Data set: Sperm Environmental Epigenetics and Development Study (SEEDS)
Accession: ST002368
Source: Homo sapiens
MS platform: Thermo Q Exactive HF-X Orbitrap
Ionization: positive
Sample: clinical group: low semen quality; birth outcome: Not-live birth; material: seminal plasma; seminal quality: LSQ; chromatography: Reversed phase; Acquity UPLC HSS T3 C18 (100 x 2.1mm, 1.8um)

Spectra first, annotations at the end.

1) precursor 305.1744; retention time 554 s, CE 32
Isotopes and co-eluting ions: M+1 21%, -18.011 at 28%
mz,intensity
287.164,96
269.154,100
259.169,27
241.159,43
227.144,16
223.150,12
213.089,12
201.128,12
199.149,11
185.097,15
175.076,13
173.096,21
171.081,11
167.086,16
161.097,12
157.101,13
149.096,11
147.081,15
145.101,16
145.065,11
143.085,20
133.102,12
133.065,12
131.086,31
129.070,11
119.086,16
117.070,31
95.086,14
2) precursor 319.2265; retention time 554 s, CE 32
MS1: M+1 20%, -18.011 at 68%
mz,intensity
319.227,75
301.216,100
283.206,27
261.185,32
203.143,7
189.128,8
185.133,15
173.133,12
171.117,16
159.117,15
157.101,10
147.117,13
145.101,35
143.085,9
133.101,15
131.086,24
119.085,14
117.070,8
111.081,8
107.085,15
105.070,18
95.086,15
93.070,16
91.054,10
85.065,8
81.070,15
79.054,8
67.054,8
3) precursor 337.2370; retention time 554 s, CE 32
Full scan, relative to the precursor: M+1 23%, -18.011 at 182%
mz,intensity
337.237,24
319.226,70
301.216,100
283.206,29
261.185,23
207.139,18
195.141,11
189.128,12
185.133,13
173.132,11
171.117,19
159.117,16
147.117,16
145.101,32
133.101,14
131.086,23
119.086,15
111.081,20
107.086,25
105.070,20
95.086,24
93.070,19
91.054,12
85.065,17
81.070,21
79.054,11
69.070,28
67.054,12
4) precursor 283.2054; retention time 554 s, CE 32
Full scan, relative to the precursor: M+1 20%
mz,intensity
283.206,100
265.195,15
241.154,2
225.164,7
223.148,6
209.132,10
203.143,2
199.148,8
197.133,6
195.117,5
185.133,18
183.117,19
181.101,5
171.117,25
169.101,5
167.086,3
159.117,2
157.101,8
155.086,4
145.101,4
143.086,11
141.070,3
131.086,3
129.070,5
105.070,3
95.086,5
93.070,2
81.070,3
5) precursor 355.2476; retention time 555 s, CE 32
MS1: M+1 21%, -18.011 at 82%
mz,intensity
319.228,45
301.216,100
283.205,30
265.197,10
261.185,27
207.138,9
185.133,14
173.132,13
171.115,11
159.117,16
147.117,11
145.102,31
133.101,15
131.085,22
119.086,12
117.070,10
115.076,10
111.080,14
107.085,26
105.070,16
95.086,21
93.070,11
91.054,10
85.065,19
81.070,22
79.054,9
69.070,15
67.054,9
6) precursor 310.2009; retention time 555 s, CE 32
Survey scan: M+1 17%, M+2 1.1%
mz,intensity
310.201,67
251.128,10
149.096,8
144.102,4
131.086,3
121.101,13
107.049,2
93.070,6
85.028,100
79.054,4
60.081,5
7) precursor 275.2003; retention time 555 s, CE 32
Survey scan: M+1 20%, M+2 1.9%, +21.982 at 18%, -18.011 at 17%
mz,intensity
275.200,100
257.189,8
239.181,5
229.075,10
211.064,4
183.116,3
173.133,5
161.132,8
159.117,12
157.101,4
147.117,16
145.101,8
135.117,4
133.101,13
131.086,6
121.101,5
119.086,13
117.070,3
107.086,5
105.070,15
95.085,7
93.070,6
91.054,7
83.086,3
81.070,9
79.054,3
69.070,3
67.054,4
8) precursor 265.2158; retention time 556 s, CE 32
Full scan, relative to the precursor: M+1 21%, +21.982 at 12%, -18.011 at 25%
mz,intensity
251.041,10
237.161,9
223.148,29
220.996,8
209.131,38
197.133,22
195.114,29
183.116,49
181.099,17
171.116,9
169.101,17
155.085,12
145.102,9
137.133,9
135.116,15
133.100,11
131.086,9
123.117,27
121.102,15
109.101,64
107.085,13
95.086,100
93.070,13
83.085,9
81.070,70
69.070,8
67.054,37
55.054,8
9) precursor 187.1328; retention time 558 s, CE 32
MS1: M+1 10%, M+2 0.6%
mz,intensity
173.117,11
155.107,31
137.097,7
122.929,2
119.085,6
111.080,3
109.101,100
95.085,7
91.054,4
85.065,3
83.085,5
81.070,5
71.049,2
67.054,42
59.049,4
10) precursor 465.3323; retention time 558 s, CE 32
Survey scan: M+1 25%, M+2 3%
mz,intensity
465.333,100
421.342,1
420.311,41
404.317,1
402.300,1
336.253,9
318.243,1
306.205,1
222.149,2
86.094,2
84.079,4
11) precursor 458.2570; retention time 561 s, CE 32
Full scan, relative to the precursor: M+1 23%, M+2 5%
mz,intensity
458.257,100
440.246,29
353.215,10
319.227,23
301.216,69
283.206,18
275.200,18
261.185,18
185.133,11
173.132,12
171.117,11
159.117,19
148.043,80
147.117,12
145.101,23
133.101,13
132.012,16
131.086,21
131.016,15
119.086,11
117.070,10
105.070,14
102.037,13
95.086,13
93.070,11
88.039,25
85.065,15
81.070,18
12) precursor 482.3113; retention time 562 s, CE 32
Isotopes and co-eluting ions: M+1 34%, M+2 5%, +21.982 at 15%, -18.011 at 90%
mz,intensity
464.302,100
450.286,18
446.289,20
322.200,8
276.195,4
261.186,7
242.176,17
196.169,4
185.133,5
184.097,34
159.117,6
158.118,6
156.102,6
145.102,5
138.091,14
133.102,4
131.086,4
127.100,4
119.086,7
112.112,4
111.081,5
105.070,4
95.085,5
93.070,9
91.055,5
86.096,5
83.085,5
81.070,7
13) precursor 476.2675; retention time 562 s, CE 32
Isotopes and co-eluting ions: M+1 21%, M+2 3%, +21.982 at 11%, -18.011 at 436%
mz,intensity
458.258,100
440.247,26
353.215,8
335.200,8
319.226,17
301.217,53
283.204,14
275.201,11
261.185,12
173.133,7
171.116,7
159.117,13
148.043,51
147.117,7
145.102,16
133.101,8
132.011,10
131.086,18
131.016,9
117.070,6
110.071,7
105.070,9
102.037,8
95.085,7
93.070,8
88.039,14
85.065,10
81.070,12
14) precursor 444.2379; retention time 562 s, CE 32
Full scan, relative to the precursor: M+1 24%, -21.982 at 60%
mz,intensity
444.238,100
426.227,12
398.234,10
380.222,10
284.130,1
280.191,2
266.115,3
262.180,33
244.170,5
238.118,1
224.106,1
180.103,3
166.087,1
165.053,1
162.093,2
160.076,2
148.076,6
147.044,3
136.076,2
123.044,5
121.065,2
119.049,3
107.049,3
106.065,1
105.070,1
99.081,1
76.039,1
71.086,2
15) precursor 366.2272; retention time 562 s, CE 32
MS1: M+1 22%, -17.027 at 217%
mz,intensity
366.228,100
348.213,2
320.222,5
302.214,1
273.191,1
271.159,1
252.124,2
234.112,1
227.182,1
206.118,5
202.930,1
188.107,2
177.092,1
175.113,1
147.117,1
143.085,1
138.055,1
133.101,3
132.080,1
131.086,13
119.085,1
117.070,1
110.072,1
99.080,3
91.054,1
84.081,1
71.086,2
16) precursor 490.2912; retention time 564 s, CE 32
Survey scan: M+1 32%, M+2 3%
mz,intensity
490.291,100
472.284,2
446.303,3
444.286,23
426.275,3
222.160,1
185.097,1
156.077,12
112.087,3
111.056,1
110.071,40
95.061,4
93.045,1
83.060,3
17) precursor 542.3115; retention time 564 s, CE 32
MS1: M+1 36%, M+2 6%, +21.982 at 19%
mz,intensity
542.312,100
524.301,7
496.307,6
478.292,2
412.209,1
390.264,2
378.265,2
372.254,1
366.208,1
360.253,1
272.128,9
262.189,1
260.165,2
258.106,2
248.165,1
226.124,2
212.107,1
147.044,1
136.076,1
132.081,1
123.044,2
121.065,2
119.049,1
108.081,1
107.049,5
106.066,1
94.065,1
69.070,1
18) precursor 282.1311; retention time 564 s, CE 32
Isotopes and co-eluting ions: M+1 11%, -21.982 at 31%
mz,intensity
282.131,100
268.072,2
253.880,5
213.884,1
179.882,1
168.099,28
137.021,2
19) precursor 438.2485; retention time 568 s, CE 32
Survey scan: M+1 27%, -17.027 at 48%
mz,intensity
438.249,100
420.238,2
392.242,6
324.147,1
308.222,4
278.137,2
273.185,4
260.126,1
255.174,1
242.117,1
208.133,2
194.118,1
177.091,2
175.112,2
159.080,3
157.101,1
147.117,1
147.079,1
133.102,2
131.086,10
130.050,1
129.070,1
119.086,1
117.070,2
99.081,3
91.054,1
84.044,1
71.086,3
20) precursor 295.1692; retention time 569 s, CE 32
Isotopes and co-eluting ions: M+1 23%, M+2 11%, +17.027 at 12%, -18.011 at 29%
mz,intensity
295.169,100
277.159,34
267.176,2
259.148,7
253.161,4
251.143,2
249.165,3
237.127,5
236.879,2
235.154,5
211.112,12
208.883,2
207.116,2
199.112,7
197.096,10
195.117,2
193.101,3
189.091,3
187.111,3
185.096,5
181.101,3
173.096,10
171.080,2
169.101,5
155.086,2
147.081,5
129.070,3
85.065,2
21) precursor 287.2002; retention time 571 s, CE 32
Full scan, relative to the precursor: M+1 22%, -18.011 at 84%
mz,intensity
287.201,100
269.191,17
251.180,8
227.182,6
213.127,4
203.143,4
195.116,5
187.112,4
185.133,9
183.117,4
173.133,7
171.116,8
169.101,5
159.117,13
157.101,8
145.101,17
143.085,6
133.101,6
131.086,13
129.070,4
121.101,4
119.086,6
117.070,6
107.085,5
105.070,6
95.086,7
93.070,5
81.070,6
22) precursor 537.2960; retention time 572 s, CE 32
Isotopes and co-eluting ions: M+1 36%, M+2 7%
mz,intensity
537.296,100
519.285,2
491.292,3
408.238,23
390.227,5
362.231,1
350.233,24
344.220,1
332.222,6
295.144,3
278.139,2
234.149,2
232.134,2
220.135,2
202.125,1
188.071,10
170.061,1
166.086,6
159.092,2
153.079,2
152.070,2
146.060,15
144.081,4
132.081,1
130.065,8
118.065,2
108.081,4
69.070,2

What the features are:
1 (305.1744): Composition C18H25O4+; not identified further. Estimated probability 1.00.
Fragment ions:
95.086 = C7H11+
117.070 = C9H9+ loss of C9H16O4
119.086 = C9H11+ loss of C9H14O4
129.070 = C10H9+ loss of C8H16O4
131.086 = C10H11+ loss of C8H14O4
133.065 = C9H9O+ loss of C9H16O3
133.102 = C10H13+ loss of C8H12O4
143.085 = C11H11+ loss of C7H14O4
145.065 = C10H9O+ loss of C8H16O3
145.101 = C11H13+ loss of C7H12O4
147.081 = C10H11O+ loss of C8H14O3
149.096 = C10H13O+ loss of C8H12O3
157.101 = C12H13+ loss of C6H12O4
161.097 = C11H13O+ loss of C7H12O3
167.086 = C13H11+ loss of C5H14O4
171.081 = C12H11O+ loss of C6H14O3
173.096 = C12H13O+ loss of C6H12O3
175.076 = C11H11O2+ loss of C7H14O2
185.097 = C13H13O+ loss of C5H12O3
199.149 = C15H19+ loss of C3H6O4
201.128 = C14H17O+ loss of C4H8O3
241.159 = C17H21O+ loss of CH2O2 + H2O
259.169 = C17H23O2+ loss of CH2O2
269.154 = C18H21O2+ loss of 2 H2O
287.164 = C18H23O3+ loss of H2O
2 (319.2265): Composition C20H31O3+; not identified further. Estimated probability 1.00.
Fragment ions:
67.054 = C5H7+
79.054 = C6H7+
81.070 = C6H9+
85.065 = C5H9O+
91.054 = C7H7+
93.070 = C7H9+
95.086 = C7H11+
105.070 = C8H9+
107.085 = C8H11+
111.081 = C7H11O+
117.070 = C9H9+
119.085 = C9H11+
131.086 = C10H11+ loss of C10H20O3
133.101 = C10H13+ loss of C10H18O3
143.085 = C11H11+ loss of C9H20O3
145.101 = C11H13+ loss of C9H18O3
147.117 = C11H15+ loss of C9H16O3
157.101 = C12H13+ loss of C8H18O3
159.117 = C12H15+ loss of C8H16O3
171.117 = C13H15+ loss of C7H16O3
173.133 = C13H17+ loss of C7H14O3
185.133 = C14H17+ loss of C6H14O3
189.128 = C13H17O+ loss of C7H14O2
203.143 = C14H19O+ loss of C6H12O2
261.185 = C17H25O2+ loss of C3H6O
283.206 = C20H27O+ loss of 2 H2O
301.216 = C20H29O2+ loss of H2O
319.227 = C20H31O3+ precursor
3 (337.2370): Composition C20H33O4+; not identified further.
Fragment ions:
67.054 = C5H7+
69.070 = C5H9+
79.054 = C6H7+
81.070 = C6H9+
85.065 = C5H9O+
91.054 = C7H7+
93.070 = C7H9+
95.086 = C7H11+
105.070 = C8H9+
107.086 = C8H11+
111.081 = C7H11O+
119.086 = C9H11+
131.086 = C10H11+
133.101 = C10H13+
145.101 = C11H13+ loss of C9H20O4
147.117 = C11H15+ loss of C9H18O4
159.117 = C12H15+ loss of C8H18O4
171.117 = C13H15+ loss of C7H18O4
173.132 = C13H17+ loss of C7H16O4
185.133 = C14H17+ loss of C6H16O4
189.128 = C13H17O+ loss of C7H16O3
207.139 = C13H19O2+ loss of C7H14O2
261.185 = C17H25O2+ loss of C3H8O2
283.206 = C20H27O+ loss of 3 H2O
301.216 = C20H29O2+ loss of 2 H2O
319.226 = C20H31O3+ loss of H2O
337.237 = C20H33O4+ precursor
4 (283.2054): Composition C20H27O+; not identified further.
Fragment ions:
81.070 = C6H9+
93.070 = C7H9+ loss of C13H18O
95.086 = C7H11+ loss of C13H16O
105.070 = C8H9+ loss of C12H18O
129.070 = C10H9+ loss of C10H18O
131.086 = C10H11+ loss of C10H16O
141.070 = C11H9+ loss of C9H18O
143.086 = C11H11+ loss of C9H16O
145.101 = C11H13+ loss of C9H14O
155.086 = C12H11+ loss of C8H16O
157.101 = C12H13+ loss of C8H14O
159.117 = C12H15+ loss of C8H12O
167.086 = C13H11+ loss of C7H16O
169.101 = C13H13+ loss of C7H14O
171.117 = C13H15+ loss of C7H12O
181.101 = C14H13+ loss of C6H14O
183.117 = C14H15+ loss of C6H12O
185.133 = C14H17+ loss of C6H10O
195.117 = C15H15+ loss of C5H12O
197.133 = C15H17+ loss of C5H10O
199.148 = C15H19+ loss of C5H8O
203.143 = C14H19O+ loss of C6H8
209.132 = C16H17+ loss of C4H10O
223.148 = C17H19+ loss of C3H8O
225.164 = C17H21+ loss of C3H6O
265.195 = C20H25+ loss of H2O
283.206 = C20H27O+ precursor
5 (355.2476): Composition C20H35O5+; not identified further. Estimated probability 1.00.
Fragment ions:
67.054 = C5H7+
69.070 = C5H9+
79.054 = C6H7+
81.070 = C6H9+
85.065 = C5H9O+
91.054 = C7H7+
93.070 = C7H9+
95.086 = C7H11+
105.070 = C8H9+
107.085 = C8H11+
111.080 = C7H11O+
115.076 = C6H11O2+
117.070 = C9H9+
119.086 = C9H11+
131.085 = C10H11+
133.101 = C10H13+
145.102 = C11H13+
147.117 = C11H15+
159.117 = C12H15+ loss of C8H20O5
173.132 = C13H17+ loss of C7H18O5
185.133 = C14H17+ loss of C6H18O5
207.138 = C13H19O2+ loss of C7H16O3
261.185 = C17H25O2+ loss of C3H10O3
283.205 = C20H27O+ loss of H8O4
301.216 = C20H29O2+ loss of 3 H2O
319.228 = C20H31O3+ loss of 2 H2O
Ranked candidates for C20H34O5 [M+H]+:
CC1CCC2(CO)C(C(=O)O)=CCCC2C1(C)CCC(CO)CCO 0.06
dinoprost, CCCCCC(O)C=CC1C(O)CC(O)C1CC=CCCCC(=O)O 0.05
other 0.89
6 (310.2009): acylcarnitine; CAR 10:3; C17H27NO4; [M+H]+.
Fragment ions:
60.081 = C3H10N+
85.028 = C4H5O2+
93.070 = C7H9+
121.101 = C9H13+ loss of C8H15NO4
149.096 = C10H13O+ loss of C7H15NO3
251.128 = C14H19O4+ loss of C3H9N
310.201 = C17H28NO4+ precursor
7 (275.2003): Composition C18H27O2+; not identified further. Likely class: Fatty Acyls.
Fragment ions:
67.054 = C5H7+
69.070 = C5H9+
79.054 = C6H7+ loss of C12H20O2
81.070 = C6H9+ loss of C12H18O2
83.086 = C6H11+ loss of C12H16O2
91.054 = C7H7+ loss of C11H20O2
93.070 = C7H9+ loss of C11H18O2
95.085 = C7H11+ loss of C11H16O2
105.070 = C8H9+ loss of C10H18O2
107.086 = C8H11+ loss of C10H16O2
117.070 = C9H9+ loss of C9H18O2
119.086 = C9H11+ loss of C9H16O2
121.101 = C9H13+ loss of C9H14O2
131.086 = C10H11+ loss of C8H16O2
133.101 = C10H13+ loss of C8H14O2
135.117 = C10H15+ loss of C8H12O2
145.101 = C11H13+ loss of C7H14O2
147.117 = C11H15+ loss of C7H12O2
157.101 = C12H13+ loss of C6H14O2
159.117 = C12H15+ loss of C6H12O2
161.132 = C12H17+ loss of C6H10O2
173.133 = C13H17+ loss of C5H10O2
275.200 = C18H27O2+ precursor
8 (265.2158): Composition C17H29O2+; not identified further.
Fragment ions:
55.054 = C4H7+
67.054 = C5H7+ loss of C12H22O2
69.070 = C5H9+ loss of C12H20O2
81.070 = C6H9+ loss of C11H20O2
83.085 = C6H11+ loss of C11H18O2
93.070 = C7H9+ loss of C10H20O2
95.086 = C7H11+ loss of C10H18O2
107.085 = C8H11+ loss of C9H18O2
109.101 = C8H13+ loss of C9H16O2
121.102 = C9H13+ loss of C8H16O2
123.117 = C9H15+ loss of C8H14O2
131.086 = C10H11+ loss of C7H18O2
133.100 = C10H13+ loss of C7H16O2
137.133 = C10H17+ loss of C7H12O2
145.102 = C11H13+ loss of C6H16O2
9 (187.1328): Composition C10H19O3+; not identified further.
Fragment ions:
67.054 = C5H7+ loss of C5H12O3
81.070 = C6H9+ loss of C4H10O3
83.085 = C6H11+ loss of C4H8O3
95.085 = C7H11+ loss of C3H8O3
109.101 = C8H13+ loss of C2H6O3
119.085 = C9H11+ loss of CH8O3
137.097 = C9H13O+ loss of CH6O2
155.107 = C9H15O2+ loss of CH4O
173.117 = C9H17O3+ loss of CH2
10 (465.3323): Tentative composition C26H45N2O5+. Estimated probability 0.83.
Fragment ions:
336.253 = C20H34NO3+ loss of C6H11NO2
420.311 = C25H42NO4+ loss of CH3NO
465.333 = C26H45N2O5+ precursor
11 (458.2570): Composition C23H40NO6S+; not identified further.
Fragment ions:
81.070 = C6H9+
85.065 = C5H9O+
88.039 = C3H6NO2+
93.070 = C7H9+
95.086 = C7H11+
102.037 = C4H8NS+
105.070 = C8H9+
117.070 = C9H9+
119.086 = C9H11+
131.016 = C5H7O2S+
131.086 = C10H11+
132.012 = C4H6NO2S+
133.101 = C10H13+
145.101 = C11H13+
147.117 = C11H15+
148.043 = C5H10NO2S+
159.117 = C12H15+
171.117 = C13H15+
173.132 = C13H17+
185.133 = C14H17+
261.185 = C17H25O2+ loss of C6H15NO4S
275.200 = C18H27O2+ loss of C5H13NO4S
283.206 = C20H27O+ loss of C3H13NO5S
301.216 = C20H29O2+ loss of C3H11NO4S
319.227 = C20H31O3+ loss of C3H9NO3S
353.215 = C20H33O3S+ loss of C3H7NO3
440.246 = C23H38NO5S+ loss of H2O
458.257 = C23H40NO6S+ precursor
12 (482.3113): Composition C26H44NO7+; not identified further.
Fragment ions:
81.070 = C6H9+
83.085 = C6H11+
86.096 = C5H12N+
91.055 = C7H7+
93.070 = C7H9+
95.085 = C7H11+
105.070 = C8H9+
111.081 = C7H11O+
119.086 = C9H11+
131.086 = C10H11+
133.102 = C10H13+
138.091 = C8H12NO+
145.102 = C11H13+
156.102 = C8H14NO2+
158.118 = C8H16NO2+
159.117 = C12H15+
184.097 = C9H14NO3+
185.133 = C14H17+
196.169 = C12H22NO+
242.176 = C13H24NO3+
276.195 = C17H26NO2+
446.289 = C26H40NO5+ loss of 2 H2O
450.286 = C25H40NO6+ loss of CH4O
464.302 = C26H42NO6+ loss of H2O
13 (476.2675): C23H42NO7S+; most likely C23H41NO7S as [M+H]+. No structure assigned. Likely class: Fatty Acyls. Estimated probability 0.98.
Fragment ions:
81.070 = C6H9+
85.065 = C5H9O+
88.039 = C3H6NO2+
93.070 = C7H9+
95.085 = C7H11+
102.037 = C4H8NS+
105.070 = C8H9+
117.070 = C9H9+
131.016 = C5H7O2S+
131.086 = C10H11+
132.011 = C4H6NO2S+
133.101 = C10H13+
145.102 = C11H13+
147.117 = C11H15+
148.043 = C5H10NO2S+
159.117 = C12H15+
171.116 = C13H15+
173.133 = C13H17+
261.185 = C17H25O2+
275.201 = C18H27O2+
301.217 = C20H29O2+ loss of C3H13NO5S
353.215 = C20H33O3S+ loss of C3H9NO4
440.247 = C23H38NO5S+ loss of 2 H2O
458.258 = C23H40NO6S+ loss of H2O
14 (444.2379): Composition C25H34NO6+; not identified further. Estimated probability 0.99.
Fragment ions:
71.086 = C5H11+
99.081 = C6H11O+
107.049 = C7H7O+
119.049 = C8H7O+
121.065 = C8H9O+
123.044 = C7H7O2+
136.076 = C8H10NO+
147.044 = C9H7O2+
148.076 = C9H10NO+
160.076 = C10H10NO+
180.103 = C10H14NO2+
244.170 = C16H22NO+
262.180 = C16H24NO2+ loss of C9H10O4
280.191 = C16H26NO3+ loss of C9H8O3
380.222 = C24H30NO3+ loss of CH2O2 + H2O
398.234 = C24H32NO4+ loss of CH2O2
426.227 = C25H32NO5+ loss of H2O
444.238 = C25H34NO6+ precursor
15 (366.2272): Composition C20H32NO5+; not identified further. Estimated probability 0.99.
Fragment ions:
71.086 = C5H11+
84.081 = C5H10N+
91.054 = C7H7+
99.080 = C6H11O+
117.070 = C9H9+
119.085 = C9H11+
131.086 = C10H11+
132.080 = C9H10N+
133.101 = C10H13+
138.055 = C7H8NO2+
143.085 = C11H11+
147.117 = C11H15+
175.113 = C12H15O+ loss of C8H17NO4
177.092 = C11H13O2+ loss of C9H19NO3
188.107 = C12H14NO+ loss of C8H18O4
206.118 = C12H16NO2+ loss of C8H16O3
234.112 = C13H16NO3+ loss of C7H16O2
252.124 = C13H18NO4+ loss of C7H14O
320.222 = C19H30NO3+ loss of CH2O2
366.228 = C20H32NO5+ precursor
16 (490.2912): C26H40N3O6+; most likely C26H39N3O6 as [M+H]+. No structure assigned. Likely class: Carboxylic acids and derivatives.
Fragment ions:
83.060 = C4H7N2+
95.061 = C5H7N2+
110.071 = C5H8N3+
112.087 = C5H10N3+
156.077 = C6H10N3O2+
426.275 = C25H36N3O3+ loss of CH2O2 + H2O
444.286 = C25H38N3O4+ loss of CH2O2
446.303 = C25H40N3O4+ loss of CO2
490.291 = C26H40N3O6+ precursor
Ranked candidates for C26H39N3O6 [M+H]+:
O=C(CCCCCCC1C(=O)C=CC1C=CC(O)CCCCCO)NC(Cc1cnc[nH]1)C(=O)O (in silico) 0.09
CCCCCC(O)C=CC1C(O)CC(=O)C1CC=CCCCC(=O)NC(Cc1cnc[nH]1)C(=O)O (in silico) 0.04
other 0.87
17 (542.3115): Composition C31H44NO7+; not identified further.
Fragment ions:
69.070 = C5H9+
94.065 = C6H8N+
106.066 = C7H8N+
107.049 = C7H7O+
108.081 = C7H10N+
119.049 = C8H7O+
121.065 = C8H9O+
123.044 = C7H7O2+
132.081 = C9H10N+
136.076 = C8H10NO+
147.044 = C9H7O2+
212.107 = C14H14NO+
248.165 = C15H22NO2+
260.165 = C16H22NO2+
272.128 = C16H18NO3+
360.253 = C22H34NO3+ loss of C9H10O4
366.208 = C23H28NO3+ loss of C8H16O4
372.254 = C23H34NO3+ loss of C8H10O4
378.265 = C22H36NO4+ loss of C9H8O3
390.264 = C23H36NO4+ loss of C8H8O3
478.292 = C27H42O7+•
496.307 = C30H42NO5+ loss of CH2O2
524.301 = C31H42NO6+ loss of H2O
542.312 = C31H44NO7+ precursor
18 (282.1311): C12H21NNaO5+; most likely C12H21NO5 as [M+Na]+. No structure assigned.
Fragment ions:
137.021 = C5H6NaO3+ loss of C7H15NO2
168.099 = C7H15NNaO2+ loss of C5H6O3
282.131 = C12H21NNaO5+ precursor
Ranked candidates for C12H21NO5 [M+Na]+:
COC(=O)C(CC(C)C)NC(=O)CCCC(=O)O 0.13
other 0.87
19 (438.2485): C23H36NO7+; most likely C23H35NO7 as [M+H]+. No structure assigned.
Fragment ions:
71.086 = C5H11+
84.044 = C4H6NO+
91.054 = C7H7+
99.081 = C6H11O+
117.070 = C9H9+
119.086 = C9H11+
129.070 = C10H9+
130.050 = C5H8NO3+
131.086 = C10H11+
133.102 = C10H13+
147.117 = C11H15+
157.101 = C12H13+
159.080 = C11H11O+
175.112 = C12H15O+
177.091 = C11H13O2+
194.118 = C11H16NO2+
208.133 = C12H18NO2+
255.174 = C18H23O+ loss of C5H13NO6
273.185 = C18H25O2+ loss of C5H11NO5
308.222 = C18H30NO3+ loss of C5H6O4
392.242 = C22H34NO5+ loss of CH2O2
420.238 = C23H34NO6+ loss of H2O
438.249 = C23H36NO7+ precursor
20 (295.1692): Composition C20H23O2+; not identified further.
Fragment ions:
85.065 = C5H9O+
129.070 = C10H9+ loss of C10H14O2
147.081 = C10H11O+ loss of C10H12O
155.086 = C12H11+ loss of C8H12O2
169.101 = C13H13+ loss of C7H10O2
171.080 = C12H11O+ loss of C8H12O
173.096 = C12H13O+ loss of C8H10O
181.101 = C14H13+ loss of C6H10O2
185.096 = C13H13O+ loss of C7H10O
187.111 = C13H15O+ loss of C7H8O
189.091 = C12H13O2+ loss of C8H10
193.101 = C15H13+ loss of C5H10O2
195.117 = C15H15+ loss of C5H8O2
197.096 = C14H13O+ loss of C6H10O
199.112 = C14H15O+ loss of C6H8O
207.116 = C16H15+ loss of C4H8O2
211.112 = C15H15O+ loss of C5H8O
237.127 = C17H17O+ loss of C3H6O
249.165 = C19H21+ loss of CH2O2
251.143 = C18H19O+ loss of C2H4O
259.148 = C20H19+ loss of 2 H2O
277.159 = C20H21O+ loss of H2O
295.169 = C20H23O2+ precursor
21 (287.2002): Composition C19H27O2+; not identified further.
Fragment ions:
81.070 = C6H9+
93.070 = C7H9+ loss of C12H18O2
95.086 = C7H11+ loss of C12H16O2
105.070 = C8H9+ loss of C11H18O2
107.085 = C8H11+ loss of C11H16O2
117.070 = C9H9+ loss of C10H18O2
119.086 = C9H11+ loss of C10H16O2
121.101 = C9H13+ loss of C10H14O2
129.070 = C10H9+ loss of C9H18O2
131.086 = C10H11+ loss of C9H16O2
133.101 = C10H13+ loss of C9H14O2
143.085 = C11H11+ loss of C8H16O2
145.101 = C11H13+ loss of C8H14O2
157.101 = C12H13+ loss of C7H14O2
159.117 = C12H15+ loss of C7H12O2
169.101 = C13H13+ loss of C6H14O2
171.116 = C13H15+ loss of C6H12O2
173.133 = C13H17+ loss of C6H10O2
183.117 = C14H15+ loss of C5H12O2
185.133 = C14H17+ loss of C5H10O2
187.112 = C13H15O+ loss of C6H12O
203.143 = C14H19O+ loss of C5H8O
213.127 = C15H17O+ loss of C4H10O
251.180 = C19H23+ loss of 2 H2O
269.191 = C19H25O+ loss of H2O
287.201 = C19H27O2+ precursor
22 (537.2960): C31H41N2O6+; most likely C31H40N2O6 as [M+H]+. No structure assigned. Estimated probability 0.72.
Fragment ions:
69.070 = C5H9+
108.081 = C7H10N+
118.065 = C8H8N+
130.065 = C9H8N+
132.081 = C9H10N+
144.081 = C10H10N+
146.060 = C9H8NO+
152.070 = C8H10NO2+
159.092 = C10H11N2+
166.086 = C9H12NO2+
170.061 = C11H8NO+
188.071 = C11H10NO2+
232.134 = C14H18NO2+
234.149 = C14H20NO2+
278.139 = C15H20NO4+
295.144 = C18H19N2O2+
332.222 = C20H30NO3+
350.233 = C20H32NO4+ loss of C11H9NO2
390.227 = C22H32NO5+ loss of C9H9NO
408.238 = C22H34NO6+ loss of C9H7N
491.292 = C30H39N2O4+ loss of CH2O2
519.285 = C31H39N2O5+ loss of H2O
537.296 = C31H41N2O6+ precursor
